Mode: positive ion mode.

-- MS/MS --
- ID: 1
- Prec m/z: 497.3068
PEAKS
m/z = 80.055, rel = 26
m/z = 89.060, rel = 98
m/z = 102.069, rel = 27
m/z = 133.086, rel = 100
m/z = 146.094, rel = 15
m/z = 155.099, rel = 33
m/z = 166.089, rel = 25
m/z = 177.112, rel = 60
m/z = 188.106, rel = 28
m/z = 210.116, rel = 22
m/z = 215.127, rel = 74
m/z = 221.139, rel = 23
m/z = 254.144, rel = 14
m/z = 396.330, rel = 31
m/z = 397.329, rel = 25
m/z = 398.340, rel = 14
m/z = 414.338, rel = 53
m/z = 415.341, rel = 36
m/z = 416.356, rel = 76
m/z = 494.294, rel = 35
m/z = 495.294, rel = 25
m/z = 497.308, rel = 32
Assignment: No confident match or formula. It comes off at 3.9 min.

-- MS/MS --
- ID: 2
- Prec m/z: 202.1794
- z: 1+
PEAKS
m/z = 83.048, rel = 5, ion = C5H7O+
m/z = 90.054, rel = 4, ion = C3H8NO2+
m/z = 124.110, rel = 4
m/z = 125.095, rel = 4
m/z = 135.081, rel = 4
m/z = 145.016, rel = 5
m/z = 156.173, rel = 3
m/z = 174.185, rel = 67, ion = C10H24NO+ (loss of CO)
m/z = 175.182, rel = 7
m/z = 178.985, rel = 3
m/z = 181.001, rel = 6
m/z = 184.170, rel = 32, ion = C11H22NO+ (loss of H2O)
m/z = 185.176, rel = 6
m/z = 202.180, rel = 100, ion = precursor
Assignment: C11H24NO2+; most likely C11H23NO2 as [M+H]+. No structure assigned. Estimated probability 0.93. It comes off at 4.5 min.
Ranked candidates for C11H23NO2 [M+H]+: CCCCCCCCN(C=O)CCO (in silico) 0.18; not listed 0.82

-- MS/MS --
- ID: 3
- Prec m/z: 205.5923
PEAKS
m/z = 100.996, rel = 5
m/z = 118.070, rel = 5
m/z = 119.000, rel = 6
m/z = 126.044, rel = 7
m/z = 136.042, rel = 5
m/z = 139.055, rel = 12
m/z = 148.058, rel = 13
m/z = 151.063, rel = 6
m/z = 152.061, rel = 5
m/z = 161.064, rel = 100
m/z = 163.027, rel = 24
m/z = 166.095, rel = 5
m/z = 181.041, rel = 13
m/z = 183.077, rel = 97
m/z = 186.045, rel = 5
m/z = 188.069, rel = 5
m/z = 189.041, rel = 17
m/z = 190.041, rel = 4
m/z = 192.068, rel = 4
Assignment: No annotation. It comes off at 2.6 min.

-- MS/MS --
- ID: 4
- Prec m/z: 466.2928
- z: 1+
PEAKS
m/z = 121.099, rel = 2
m/z = 135.115, rel = 5
m/z = 149.133, rel = 3
m/z = 189.087, rel = 3
m/z = 190.071, rel = 6
m/z = 199.170, rel = 12, ion = C12H23O2+
m/z = 216.064, rel = 3
m/z = 229.044, rel = 2
m/z = 294.282, rel = 7
m/z = 313.275, rel = 6, ion = C19H37O3+
m/z = 325.273, rel = 100, ion = C20H37O3+
m/z = 326.277, rel = 16
m/z = 327.281, rel = 5
m/z = 405.240, rel = 2
m/z = 419.181, rel = 2
m/z = 448.287, rel = 3
m/z = 449.288, rel = 3
m/z = 459.154, rel = 2
m/z = 466.297, rel = 17, ion = precursor
Assignment: [M+H]+ of LPE 17:1, C22H44NO7P (rule-based lipid annotation). The chain is known only by its carbons and double bonds. It comes off at 5.7 min.

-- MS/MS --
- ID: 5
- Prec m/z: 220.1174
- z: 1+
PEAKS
m/z = 76.000, rel = 1
m/z = 85.065, rel = 1, ion = C5H9O+
m/z = 87.080, rel = 1, ion = C5H11O+
m/z = 90.055, rel = 28, ion = C3H8NO2+
m/z = 91.054, rel = 1
m/z = 98.022, rel = 1
m/z = 100.043, rel = 1
m/z = 103.074, rel = 1
m/z = 112.118, rel = 1
m/z = 116.034, rel = 4, ion = C4H6NO3+
m/z = 124.074, rel = 5
m/z = 142.087, rel = 2, ion = C7H12NO2+ (loss of C2H6O3)
m/z = 143.092, rel = 1
m/z = 145.066, rel = 1
m/z = 160.097, rel = 2, ion = C7H14NO3+ (loss of C2H4O2)
m/z = 166.090, rel = 1
m/z = 172.955, rel = 1
m/z = 184.095, rel = 9
m/z = 185.099, rel = 2
m/z = 202.107, rel = 20, ion = C9H16NO4+ (loss of H2O)
m/z = 203.113, rel = 2
m/z = 220.117, rel = 100, ion = precursor
Assignment: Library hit: pantothenic acid; C9H17NO5; [M+H]+; OCC(C)(C)C(O)C(=O)NCCC(=O)O. Belongs to Organic oxygen compounds / Organooxygen compounds. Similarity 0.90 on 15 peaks. It comes off at 1.4 min.

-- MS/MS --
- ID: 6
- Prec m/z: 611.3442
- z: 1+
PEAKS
m/z = 89.061, rel = 33
m/z = 133.087, rel = 46
m/z = 177.111, rel = 23
m/z = 180.104, rel = 8
m/z = 221.140, rel = 16
m/z = 243.152, rel = 6
m/z = 265.161, rel = 7
m/z = 285.161, rel = 14, ion = C17H21N2O2+
m/z = 301.154, rel = 12, ion = C17H21N2O3+
m/z = 329.149, rel = 9, ion = C18H21N2O4+
m/z = 343.167, rel = 23, ion = C19H23N2O4+
m/z = 344.173, rel = 50, ion = C19H24N2O4+•
m/z = 345.176, rel = 10
m/z = 468.250, rel = 95
m/z = 469.253, rel = 31
m/z = 470.256, rel = 7
m/z = 593.333, rel = 55, ion = C33H45N4O6+ (loss of H2O)
m/z = 594.335, rel = 21
m/z = 595.347, rel = 6
m/z = 604.370, rel = 7
m/z = 609.341, rel = 8
m/z = 611.343, rel = 100, ion = precursor
Assignment: C33H47N4O7+; most likely C33H46N4O7 as [M+H]+. No structure assigned. Likely class: Tetrapyrroles and derivatives. Estimated probability 0.92. It comes off at 3.7 min.

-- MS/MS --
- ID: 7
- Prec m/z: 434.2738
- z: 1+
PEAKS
m/z = 81.070, rel = 11, ion = C6H9+
m/z = 83.085, rel = 8, ion = C6H11+
m/z = 95.085, rel = 19, ion = C7H11+
m/z = 97.099, rel = 7
m/z = 107.086, rel = 20, ion = C8H11+
m/z = 121.102, rel = 23, ion = C9H13+
m/z = 135.118, rel = 20, ion = C10H15+
m/z = 139.109, rel = 7
m/z = 149.130, rel = 14
m/z = 175.149, rel = 12
m/z = 177.163, rel = 100, ion = C13H21+
m/z = 178.169, rel = 14
m/z = 179.170, rel = 5
m/z = 237.186, rel = 29, ion = C15H25O2+
m/z = 238.189, rel = 6
m/z = 295.230, rel = 7
m/z = 297.207, rel = 55, ion = C17H29O4+
m/z = 298.206, rel = 6
m/z = 355.244, rel = 8
m/z = 357.226, rel = 79, ion = C19H33O6+ (loss of C2H7NO2)
m/z = 358.232, rel = 14
m/z = 375.212, rel = 6
Assignment: C21H40NO8+; most likely C21H36O8 as [M+NH4]+. No structure assigned. Likely class: Carboxylic acids and derivatives. Estimated probability 0.98. It comes off at 5.8 min.
Ranked candidates for C21H36O8 [M+NH4]+: [7-acetyloxy-4,4-bis(3-acetyloxypropyl)heptyl] acetate, CC(=O)OCCCC(CCCOC(C)=O)(CCCOC(C)=O)CCCOC(C)=O 0.07; [(2S,3S,4R)-2,3,4-triacetyloxytridecyl] acetate, CCCCCCCCCC(OC(C)=O)C(OC(C)=O)C(COC(C)=O)OC(C)=O 0.05; not listed 0.88

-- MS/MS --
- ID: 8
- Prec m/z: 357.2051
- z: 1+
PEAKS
m/z = 109.101, rel = 8, ion = C8H13+
m/z = 121.064, rel = 31, ion = C8H9O+
m/z = 121.101, rel = 7, ion = C9H13+
m/z = 133.103, rel = 7
m/z = 135.080, rel = 29, ion = C9H11O+
m/z = 147.081, rel = 40, ion = C10H11O+
m/z = 159.083, rel = 14
m/z = 165.091, rel = 7, ion = C10H13O2+
m/z = 171.079, rel = 11
m/z = 173.093, rel = 8
m/z = 177.128, rel = 14, ion = C12H17O+
m/z = 203.148, rel = 8
m/z = 209.096, rel = 6, ion = C15H13O+
m/z = 225.126, rel = 10
m/z = 253.159, rel = 15, ion = C18H21O+
m/z = 254.165, rel = 7
m/z = 265.159, rel = 19, ion = C19H21O+ (loss of C3H8O3)
m/z = 293.189, rel = 38, ion = C21H25O+ (loss of CH2O2 + H2O)
m/z = 311.198, rel = 41
m/z = 339.196, rel = 100, ion = C22H27O3+ (loss of H2O)
m/z = 340.197, rel = 34
m/z = 355.180, rel = 7
Assignment: C22H29O4+; most likely C22H28O4 as [M+H]+. No structure assigned. Estimated probability 0.96. It comes off at 4.2 min.
Ranked candidates for C22H28O4 [M+H]+: CC(C(=O)O)C1CCC2C3CCC4=CC(=O)C=CC4(C)C3C(=O)CC12C 0.08; CC1CC2C3CCC4=CC(=O)C=CC4(C)C3CCC2(C)C1C(=O)C(=O)O 0.05; CC(C(=O)O)C1CCC2C3CCC4=CC(=O)C=CC4(C)C3CC(=O)C12C (in silico) 0.05; CC1CC2C3CCC4=CC(=O)C=CC4(C)C34OC4CC2(C)C1C(=O)CO 0.04; not listed 0.78

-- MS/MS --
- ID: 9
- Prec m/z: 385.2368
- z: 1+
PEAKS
m/z = 95.085, rel = 10, ion = C7H11+
m/z = 119.084, rel = 11
m/z = 121.064, rel = 36, ion = C8H9O+
m/z = 121.101, rel = 10, ion = C9H13+
m/z = 135.081, rel = 27, ion = C9H11O+
m/z = 147.081, rel = 27, ion = C10H11O+
m/z = 147.115, rel = 12
m/z = 159.080, rel = 13, ion = C11H11O+
m/z = 171.080, rel = 11, ion = C12H11O+
m/z = 173.097, rel = 23
m/z = 187.147, rel = 14, ion = C14H19+
m/z = 225.129, rel = 13
m/z = 233.150, rel = 18
m/z = 321.220, rel = 34, ion = C23H29O+ (loss of CH2O2 + H2O)
m/z = 331.206, rel = 27, ion = C24H27O+ (loss of 3 H2O)
m/z = 339.231, rel = 10, ion = C23H31O2+ (loss of CH2O2)
m/z = 349.219, rel = 29
m/z = 367.226, rel = 100, ion = C24H31O3+ (loss of H2O)
m/z = 368.231, rel = 33
m/z = 383.168, rel = 86
m/z = 383.219, rel = 12
m/z = 385.239, rel = 17, ion = precursor
Assignment: C24H33O4+; most likely C24H32O4 as [M+H]+. No structure assigned. Estimated probability 0.92. It comes off at 4.6 min.
Ranked candidates for C24H32O4 [M+H]+: CC(CCC(=O)O)C1CCC2C3CCC4=CC(=O)C=CC4(C)C3CC(=O)C12C 0.29; CC12C=CC(=O)C=C1CCC1C2CCC2(C)C1C1CCC1C2(O)CCC(=O)O 0.07; not listed 0.64

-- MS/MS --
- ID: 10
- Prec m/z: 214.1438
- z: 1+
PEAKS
m/z = 83.086, rel = 20, ion = C6H11+
m/z = 126.091, rel = 88, ion = C7H12NO+ (loss of C4H8O2)
m/z = 127.096, rel = 4
m/z = 196.133, rel = 18, ion = C11H18NO2+ (loss of H2O)
m/z = 197.136, rel = 3
m/z = 214.144, rel = 100, ion = precursor
Assignment: Ion formula C11H20NO3+; adduct and structure open. Estimated probability 1.00. It comes off at 2.9 min.

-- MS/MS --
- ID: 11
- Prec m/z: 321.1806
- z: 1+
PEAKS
m/z = 83.085, rel = 13, ion = C6H11+
m/z = 108.081, rel = 21, ion = C7H10N+
m/z = 126.092, rel = 43, ion = C7H12NO+
m/z = 136.075, rel = 44, ion = C8H10NO+
m/z = 148.076, rel = 26, ion = C9H10NO+
m/z = 150.091, rel = 93, ion = C9H12NO+
m/z = 151.094, rel = 13
m/z = 166.085, rel = 33
m/z = 168.102, rel = 100, ion = C9H14NO2+
m/z = 169.104, rel = 19
m/z = 178.087, rel = 56, ion = C10H12NO2+
m/z = 194.081, rel = 25, ion = C10H12NO3+
m/z = 196.096, rel = 55, ion = C10H14NO3+
m/z = 233.168, rel = 11
m/z = 261.159, rel = 12, ion = C15H21N2O2+ (loss of C2H4O2)
m/z = 275.176, rel = 43, ion = C16H23N2O2+ (loss of CH2O2)
m/z = 293.184, rel = 25
m/z = 301.154, rel = 12
m/z = 303.171, rel = 68, ion = C17H23N2O3+ (loss of H2O)
m/z = 304.176, rel = 12
m/z = 319.163, rel = 11
m/z = 321.179, rel = 73, ion = precursor
Assignment: Ion formula C17H25N2O4+; adduct and structure open. Estimated probability 1.00. It comes off at 3.5 min.

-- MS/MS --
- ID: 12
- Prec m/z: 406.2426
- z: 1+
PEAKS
m/z = 81.072, rel = 15
m/z = 93.071, rel = 9, ion = C7H9+
m/z = 107.083, rel = 9
m/z = 121.101, rel = 17, ion = C9H13+
m/z = 133.100, rel = 11
m/z = 149.132, rel = 100, ion = C11H17+
m/z = 163.150, rel = 15
m/z = 189.164, rel = 19, ion = C14H21+
m/z = 190.167, rel = 9
m/z = 207.177, rel = 14
m/z = 209.157, rel = 19
m/z = 210.161, rel = 9
m/z = 267.193, rel = 29
m/z = 269.176, rel = 40, ion = C15H25O4+
m/z = 304.986, rel = 9
m/z = 327.216, rel = 12, ion = C18H31O5+ (loss of CH5NO3)
m/z = 329.195, rel = 69, ion = C17H29O6+ (loss of C2H7NO2)
m/z = 330.204, rel = 15
m/z = 378.283, rel = 9
m/z = 388.292, rel = 8
m/z = 389.274, rel = 9
m/z = 404.007, rel = 8
Assignment: C19H36NO8+; most likely C19H32O8 as [M+NH4]+. No structure assigned. Likely class: Carboxylic acids and derivatives. Estimated probability 0.91. It comes off at 5.2 min.

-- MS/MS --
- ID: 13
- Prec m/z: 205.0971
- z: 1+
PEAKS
m/z = 115.054, rel = 3, ion = C9H7+ (loss of C2H6N2O2)
m/z = 118.065, rel = 9, ion = C8H8N+ (loss of C3H5NO2)
m/z = 132.081, rel = 5, ion = C9H10N+ (loss of C2H3NO2)
m/z = 143.072, rel = 3
m/z = 144.080, rel = 8, ion = C10H10N+ (loss of CH3NO2)
m/z = 146.060, rel = 36, ion = C9H8NO+ (loss of C2H5NO)
m/z = 147.063, rel = 3
m/z = 159.091, rel = 7, ion = C10H11N2+ (loss of CH2O2)
m/z = 170.061, rel = 4
m/z = 188.071, rel = 100, ion = C11H10NO2+ (loss of NH3)
m/z = 189.074, rel = 6
m/z = 205.096, rel = 12, ion = precursor
Assignment: Putatively Tryptophan (C11H12N2O2, [M+H]+): NC(Cc1c[nH]c2ccccc12)C(=O)O Alternative with the same formula: O=C(O)CNCc1c[nH]c2ccccc12. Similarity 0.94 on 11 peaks. It comes off at 2.0 min.

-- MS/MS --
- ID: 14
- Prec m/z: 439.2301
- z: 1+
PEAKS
m/z = 81.069, rel = 2, ion = C6H9+
m/z = 93.070, rel = 1, ion = C7H9+
m/z = 95.085, rel = 3, ion = C7H11+
m/z = 107.085, rel = 2, ion = C8H11+
m/z = 119.086, rel = 2, ion = C9H11+
m/z = 121.101, rel = 4, ion = C9H13+
m/z = 135.117, rel = 2, ion = C10H15+
m/z = 145.102, rel = 1
m/z = 177.164, rel = 7, ion = C13H21+
m/z = 185.134, rel = 1
m/z = 237.198, rel = 1
m/z = 259.168, rel = 4, ion = C15H24NaO2+
m/z = 260.173, rel = 1
m/z = 317.207, rel = 2, ion = C18H30NaO3+
m/z = 319.188, rel = 10, ion = C17H28NaO4+
m/z = 320.190, rel = 3
m/z = 377.238, rel = 2
m/z = 378.242, rel = 1
m/z = 379.210, rel = 17
m/z = 380.211, rel = 4
m/z = 437.248, rel = 7
m/z = 439.231, rel = 100, ion = precursor
Assignment: C21H36NaO8+; most likely C21H36O8 as [M+Na]+. No structure assigned. Likely class: Carboxylic acids and derivatives. Estimated probability 0.96. It comes off at 5.8 min.

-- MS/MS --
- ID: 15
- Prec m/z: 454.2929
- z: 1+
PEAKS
m/z = 216.063, rel = 6, ion = C5H15NO6P+
m/z = 282.280, rel = 9, ion = C18H36NO+
m/z = 283.279, rel = 2
m/z = 313.274, rel = 100, ion = C19H37O3+
m/z = 314.278, rel = 18
m/z = 315.281, rel = 2
m/z = 393.240, rel = 8, ion = C19H38O6P+ (loss of C2H7NO)
m/z = 436.283, rel = 20, ion = C21H43NO6P+ (loss of H2O)
m/z = 437.285, rel = 5
m/z = 454.293, rel = 54, ion = precursor
Assignment: [M+H]+ of LPE 16:0, C21H44NO7P (rule-based lipid annotation). The spectrum gives chain length, not branching or attachment site. It comes off at 5.8 min.

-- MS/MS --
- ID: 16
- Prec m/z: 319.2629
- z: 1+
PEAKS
m/z = 79.054, rel = 36, ion = C6H7+
m/z = 81.070, rel = 64, ion = C6H9+
m/z = 91.054, rel = 19, ion = C7H7+
m/z = 93.070, rel = 30, ion = C7H9+
m/z = 95.086, rel = 35, ion = C7H11+
m/z = 109.103, rel = 23
m/z = 113.060, rel = 48, ion = C6H9O2+
m/z = 121.101, rel = 34, ion = C9H13+
m/z = 123.116, rel = 37
m/z = 131.084, rel = 18
m/z = 133.100, rel = 28
m/z = 135.115, rel = 17
m/z = 137.131, rel = 19
m/z = 147.117, rel = 14, ion = C11H15+
m/z = 161.128, rel = 18
m/z = 187.149, rel = 23, ion = C14H19+
m/z = 219.172, rel = 18
m/z = 245.225, rel = 17, ion = C18H29+ (loss of C3H6O2)
m/z = 283.241, rel = 18, ion = C21H31+ (loss of 2 H2O)
m/z = 301.252, rel = 48, ion = C21H33O+ (loss of H2O)
m/z = 317.244, rel = 17
m/z = 319.263, rel = 100, ion = precursor
Assignment: Ion formula C21H35O2+; adduct and structure open. Estimated probability 0.97. It comes off at 5.5 min.

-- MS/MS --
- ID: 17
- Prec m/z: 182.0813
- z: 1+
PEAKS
m/z = 91.055, rel = 4, ion = C7H7+ (loss of C2H5NO3)
m/z = 95.049, rel = 4, ion = C6H7O+ (loss of C3H5NO2)
m/z = 119.049, rel = 18, ion = C8H7O+ (loss of CH5NO2)
m/z = 123.044, rel = 27, ion = C7H7O2+ (loss of C2H5NO)
m/z = 136.075, rel = 100, ion = C8H10NO+ (loss of CH2O2)
m/z = 137.080, rel = 4
m/z = 147.043, rel = 11, ion = C9H7O2+ (loss of H2O + NH3)
m/z = 165.054, rel = 73, ion = C9H9O3+ (loss of NH3)
m/z = 166.056, rel = 2
m/z = 182.081, rel = 44, ion = precursor
Assignment: Level 2: Tyrosine | C9H11NO3 | [M+H]+ | NC(Cc1ccc(O)cc1)C(=O)O. Belongs to Organic acids and derivatives / Carboxylic acids and derivatives. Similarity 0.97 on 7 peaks. It comes off at 0.5 min.

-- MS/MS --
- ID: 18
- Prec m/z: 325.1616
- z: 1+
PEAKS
m/z = 79.054, rel = 1, ion = C6H7+
m/z = 81.071, rel = 9, ion = C6H9+
m/z = 83.009, rel = 2
m/z = 121.100, rel = 1, ion = C9H13+
m/z = 123.116, rel = 25, ion = C9H15+
m/z = 125.866, rel = 1
m/z = 127.073, rel = 1
m/z = 147.118, rel = 2
m/z = 161.135, rel = 1
m/z = 163.149, rel = 2, ion = C12H19+
m/z = 181.157, rel = 2, ion = C10H22NaO+
m/z = 183.134, rel = 3, ion = C9H20NaO2+
m/z = 192.980, rel = 1
m/z = 205.124, rel = 1
m/z = 243.153, rel = 2
m/z = 263.163, rel = 6, ion = C14H24NaO3+ (loss of CH2O3)
m/z = 265.140, rel = 12, ion = C13H22NaO4+ (loss of C2H4O2)
m/z = 266.145, rel = 6
m/z = 267.176, rel = 2
m/z = 309.265, rel = 1
m/z = 323.182, rel = 13
m/z = 325.162, rel = 100, ion = precursor
Assignment: C15H26NaO6+; most likely C15H26O6 as [M+Na]+. No structure assigned. Estimated probability 0.95. It comes off at 5.1 min.
Ranked candidates for C15H26O6 [M+Na]+: 2,2-bis(acetyloxymethyl)heptyl acetate, CCCCCC(COC(C)=O)(COC(C)=O)COC(C)=O 0.08; (3,6-diacetyloxy-2,4-dimethylheptyl) acetate, CC(=O)OCC(C)C(OC(C)=O)C(C)CC(C)OC(C)=O 0.08; not listed 0.84

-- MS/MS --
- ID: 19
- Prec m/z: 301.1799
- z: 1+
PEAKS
m/z = 107.085, rel = 11, ion = C8H11+
m/z = 121.065, rel = 63, ion = C8H9O+
m/z = 123.080, rel = 10, ion = C8H11O+
m/z = 135.080, rel = 21, ion = C9H11O+
m/z = 145.064, rel = 13
m/z = 147.080, rel = 48, ion = C10H11O+
m/z = 149.096, rel = 13, ion = C10H13O+
m/z = 159.082, rel = 10
m/z = 161.094, rel = 16
m/z = 163.109, rel = 12
m/z = 171.080, rel = 12, ion = C12H11O+
m/z = 173.095, rel = 17
m/z = 175.112, rel = 15, ion = C12H15O+
m/z = 187.115, rel = 24
m/z = 201.128, rel = 29, ion = C14H17O+
m/z = 223.117, rel = 12
m/z = 239.142, rel = 15, ion = C17H19O+ (loss of C2H6O2)
m/z = 265.158, rel = 18, ion = C19H21O+ (loss of 2 H2O)
m/z = 283.171, rel = 51
m/z = 284.173, rel = 17
m/z = 299.166, rel = 9
m/z = 301.181, rel = 100, ion = precursor
Assignment: C19H25O3+; most likely C19H24O3 as [M+H]+. No structure assigned. Likely class: Steroids and steroid derivatives. Estimated probability 0.96. It comes off at 3.7 min.
Ranked candidates for C19H24O3 [M+H]+: CC12C=CC(=O)C=C1CCC1C2C(O)CC2(C)C(=O)CCC12 0.14; CC12C=CC(=O)CC1=CC(O)C1C2CCC2(C)C(=O)CCC12 0.04; CC12C=CC(=O)C=C1CCC1C2CC(O)C2(C)C(=O)CCC12 0.03; 14-Hydroxyandrosta-1,4-diene-3,17-dione, CC12C=CC(=O)C=C1CCC1C2CCC2(C)C(=O)CCC12O 0.03; not listed 0.76

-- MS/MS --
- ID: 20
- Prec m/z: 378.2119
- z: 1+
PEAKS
m/z = 79.054, rel = 18, ion = C6H7+
m/z = 81.068, rel = 3
m/z = 93.072, rel = 14
m/z = 121.101, rel = 100, ion = C9H13+
m/z = 122.106, rel = 8
m/z = 135.113, rel = 5
m/z = 139.112, rel = 6, ion = C9H15O+
m/z = 144.094, rel = 4
m/z = 159.119, rel = 5
m/z = 177.128, rel = 13, ion = C12H17O+
m/z = 237.147, rel = 8, ion = C14H21O3+
m/z = 239.165, rel = 11, ion = C14H23O3+
m/z = 241.142, rel = 6, ion = C13H21O4+
m/z = 241.180, rel = 4
m/z = 299.190, rel = 10
m/z = 300.187, rel = 4
m/z = 301.164, rel = 72, ion = C15H25O6+ (loss of C2H7NO2)
m/z = 302.171, rel = 5
m/z = 319.153, rel = 18
m/z = 320.151, rel = 4
m/z = 321.175, rel = 4
m/z = 376.216, rel = 4
Assignment: C17H32NO8+; most likely C17H28O8 as [M+NH4]+. No structure assigned. Likely class: Carboxylic acids and derivatives. Estimated probability 0.95. It comes off at 4.7 min.
Ranked candidates for C17H28O8 [M+NH4]+: [5-acetyloxy-3,3-bis(2-acetyloxyethyl)pentyl] acetate, CC(=O)OCCC(CCOC(C)=O)(CCOC(C)=O)CCOC(C)=O 0.14; 4,6,8-triacetyloxynonan-2-yl acetate, CC(=O)OC(C)CC(CC(CC(C)OC(C)=O)OC(C)=O)OC(C)=O 0.11; [(2R,3R,4R,5S)-3,4,5-triacetyloxynonan-2-yl] acetate, CCCCC(OC(C)=O)C(OC(C)=O)C(OC(C)=O)C(C)OC(C)=O 0.06; CC(=O)OCC(CCCCCC(COC(C)=O)OC(C)=O)OC(C)=O (in silico) 0.03; not listed 0.66

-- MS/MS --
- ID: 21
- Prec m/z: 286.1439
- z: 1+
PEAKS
m/z = 84.081, rel = 3, ion = C5H10N+
m/z = 97.069, rel = 2
m/z = 109.101, rel = 2
m/z = 112.075, rel = 4, ion = C6H10NO+
m/z = 115.053, rel = 10, ion = C9H7+
m/z = 123.116, rel = 2
m/z = 134.095, rel = 2
m/z = 135.044, rel = 18, ion = C8H7O2+
m/z = 143.049, rel = 5, ion = C10H7O+
m/z = 150.092, rel = 2, ion = C9H12NO+
m/z = 151.100, rel = 2
m/z = 159.043, rel = 5, ion = C10H7O2+
m/z = 171.042, rel = 4
m/z = 173.063, rel = 4
m/z = 201.054, rel = 68, ion = C12H9O3+ (loss of C5H11N)
m/z = 202.063, rel = 5
m/z = 215.106, rel = 3
m/z = 237.114, rel = 2
m/z = 246.181, rel = 2
m/z = 267.201, rel = 2
m/z = 284.129, rel = 2
m/z = 286.144, rel = 100, ion = precursor
Assignment: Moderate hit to Piperine, c1(C=CC=CC(=O)N2CCCCC2)ccc2c(c1)OCO2; C17H19NO3 as [M+H]+. The formula is firmer than the structure. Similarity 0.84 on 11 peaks. It comes off at 5.0 min.

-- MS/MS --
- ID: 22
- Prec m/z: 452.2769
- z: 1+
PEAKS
m/z = 93.071, rel = 5, ion = C7H9+
m/z = 98.985, rel = 5, ion = H4O4P+
m/z = 145.058, rel = 5
m/z = 146.110, rel = 7
m/z = 149.133, rel = 8
m/z = 155.010, rel = 6, ion = C3H8O5P+
m/z = 223.144, rel = 6, ion = C10H24O3P+
m/z = 282.276, rel = 51
m/z = 283.285, rel = 9
m/z = 292.147, rel = 6
m/z = 299.199, rel = 7
m/z = 309.221, rel = 6
m/z = 311.256, rel = 100
m/z = 312.261, rel = 41
m/z = 313.263, rel = 6
m/z = 365.206, rel = 6
m/z = 401.301, rel = 5
m/z = 405.163, rel = 10
m/z = 423.184, rel = 7
m/z = 428.184, rel = 11
m/z = 445.160, rel = 12
m/z = 452.274, rel = 11, ion = precursor
Assignment: lysophosphatidylethanolamine; LPE 16:1; C21H42NO7P; [M+H]+. Double-bond position and branching are not determined. It comes off at 5.4 min.

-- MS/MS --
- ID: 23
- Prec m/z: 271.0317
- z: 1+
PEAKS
m/z = 92.049, rel = 15, ion = C6H6N+
m/z = 108.044, rel = 19, ion = C6H6NO+
m/z = 116.026, rel = 7
m/z = 156.011, rel = 100, ion = C6H6NO2S+
m/z = 157.015, rel = 7
m/z = 158.007, rel = 3
m/z = 271.032, rel = 49, ion = precursor
Assignment: Putatively sulfamethizole (C9H10N4O2S2, [M+H]+): Cc1nnc(NS(=O)(=O)c2ccc(N)cc2)s1 Isomers are not excluded. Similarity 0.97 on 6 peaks. It comes off at 2.6 min.

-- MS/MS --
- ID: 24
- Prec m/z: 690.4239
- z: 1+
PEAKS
m/z = 89.060, rel = 14, ion = C4H9O2+
m/z = 115.073, rel = 4
m/z = 133.063, rel = 4
m/z = 133.086, rel = 18, ion = C6H13O3+
m/z = 177.107, rel = 5
m/z = 189.111, rel = 5, ion = C9H17O4+
m/z = 215.094, rel = 4
m/z = 215.127, rel = 100, ion = C11H19O4+
m/z = 216.129, rel = 7
m/z = 221.141, rel = 9
m/z = 241.143, rel = 6, ion = C13H21O4+
m/z = 243.155, rel = 5
m/z = 259.152, rel = 18, ion = C13H23O5+
m/z = 269.022, rel = 4
m/z = 303.183, rel = 10
m/z = 348.209, rel = 4
m/z = 435.261, rel = 4
m/z = 547.663, rel = 4
m/z = 629.361, rel = 4
m/z = 655.400, rel = 6
m/z = 673.404, rel = 7, ion = C31H61O15+ (loss of NH3)
m/z = 690.430, rel = 62, ion = precursor
Assignment: C31H64NO15+; most likely C31H60O15 as [M+NH4]+. No structure assigned. Estimated probability 0.91. It comes off at 4.0 min.
Ranked candidates for C31H60O15 [M+NH4]+: O=C(O)CCCCCCCC(=O)OCCOCCOCCOCCOCCOCCOCCOCCOCCOCCOCCO (in silico) 0.20; not listed 0.80

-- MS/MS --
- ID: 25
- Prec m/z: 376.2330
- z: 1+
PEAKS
m/z = 79.055, rel = 14
m/z = 93.070, rel = 18, ion = C7H9+
m/z = 95.049, rel = 8, ion = C6H7O+
m/z = 105.069, rel = 8, ion = C8H9+
m/z = 109.101, rel = 7, ion = C8H13+
m/z = 119.085, rel = 21, ion = C9H11+
m/z = 121.102, rel = 100, ion = C9H13+
m/z = 123.081, rel = 10, ion = C8H11O+
m/z = 125.096, rel = 17, ion = C8H13O+
m/z = 133.105, rel = 13
m/z = 161.131, rel = 84
m/z = 162.137, rel = 9
m/z = 179.145, rel = 38
m/z = 180.146, rel = 8
m/z = 181.124, rel = 16
m/z = 239.164, rel = 66, ion = C14H23O3+
m/z = 240.169, rel = 8
m/z = 241.143, rel = 10, ion = C13H21O4+
m/z = 299.186, rel = 94, ion = C16H27O5+ (loss of C2H7NO2)
m/z = 300.188, rel = 23
m/z = 301.165, rel = 36, ion = C15H25O6+ (loss of C3H9NO)
m/z = 319.149, rel = 7
Assignment: C18H34NO7+; most likely C18H30O7 as [M+NH4]+. No structure assigned. Estimated probability 0.97. It comes off at 4.7 min.

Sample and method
Sample origin: Homo sapiens
MS platform: maXis impact HD
Method: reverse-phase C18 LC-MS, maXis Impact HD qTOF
Extract: 90% ethanol-water
Material: stool (fecal swab)
Title: American Gut Phase 1 - Metabolomics
